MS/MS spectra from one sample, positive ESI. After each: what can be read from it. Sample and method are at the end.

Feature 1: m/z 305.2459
strong (>30%): 305.246 [C20H33O2+ (precursor)] 161.134 131.084 [C10H11+ (loss of C10H22O2)] 107.086 [C8H11+ (loss of C12H22O2)] 95.086 [C7H11+] 93.068 83.086 [C6H11+] 81.070 [C6H9+] 67.055 [C5H7+] 57.070 [C4H9+]
medium (5-30%): 275.958 269.226 [C20H29+ (loss of 2 H2O)] 245.187 216.178 207.136 205.195 [C15H25+ (loss of C5H8O2)] 189.125 175.112 [C12H15O+ (loss of C8H18O)] 163.147 149.131 149.095 147.116 146.988 145.096 143.084 [C11H11+ (loss of C9H22O2)] 123.118 121.101 [C9H13+ (loss of C11H20O2)] 115.075 [C6H11O2+ (loss of C14H22)] 109.102 [C8H13+ (loss of C12H20O2)] 101.059 [C5H9O2+] 97.102 95.017 85.065 [C5H9O+] 69.033 [C4H5O+] 55.053 [C4H7+] 43.054 [C3H7+]
Assignment: Composition C20H33O2+; not identified further.

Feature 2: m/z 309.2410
strong (>30%): 165.125 163.109 151.110 107.086 [C8H11+] 93.070 [C7H9+] 81.069 [C6H9+] 67.054 [C5H7+] 53.038 [C4H5+]
medium (5-30%): 277.087 255.208 231.207 191.142 [C13H19O+ (loss of C6H14O2)] 179.141 175.144 175.108 166.977 158.103 147.114 144.089 135.112 133.100 [C10H13+ (loss of C9H20O3)] 125.097 123.115 123.077 121.100 [C9H13+ (loss of C10H20O3)] 119.084 115.075 [C6H11O2+ (loss of C13H22O)] 112.121 109.064 [C7H9O+] 105.069 [C8H9+] 99.081 [C6H11O+] 95.085 [C7H11+] 95.048 83.084 72.079 69.071
Assignment: Composition C19H33O3+; not identified further.

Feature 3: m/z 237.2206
strong (>30%): 162.945 152.903 139.007 121.098 109.100 107.086 [C8H11+ (loss of C8H18O)] 105.070 [C8H9+ (loss of C8H20O)] 93.069 [C7H9+ (loss of C9H20O)] 83.085 [C6H11+ (loss of C10H18O)] 77.038 [C6H5+ (loss of C10H24O)] 71.086 [C5H11+ (loss of C11H18O)] 69.069 [C5H9+ (loss of C11H20O)] 67.055 [C5H7+ (loss of C11H22O)] 55.055 [C4H7+ (loss of C12H22O)]
medium (5-30%): 237.218 [C16H29O+ (precursor)] 219.206 194.104 178.915 177.164 [C13H21+ (loss of C3H8O)] 169.905 167.143 [C11H19O+ (loss of C5H10)] 165.017 135.119 119.085 [C9H11+ (loss of C7H18O)] 97.102 97.061 96.090 95.086 [C7H11+ (loss of C9H18O)] 90.974 86.094 79.055 [C6H7+ (loss of C10H22O)] 60.080 57.069 [C4H9+ (loss of C12H20O)] 43.056
weak (<5%): 210.949 143.926
Assignment: Composition C16H29O+; not identified further.
Possible structures for C16H28O [M+H]+ (probability): Ambroxide, CC1(C)CCCC2(C)C1CCC1(C)OCCC12 0.18 | other 0.82

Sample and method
Sample origin: Homo sapiens
MS platform: 6545 Q-TOF LC/MS
Project: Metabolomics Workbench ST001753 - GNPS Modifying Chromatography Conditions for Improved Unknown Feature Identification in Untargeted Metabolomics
Keywords: GNPS
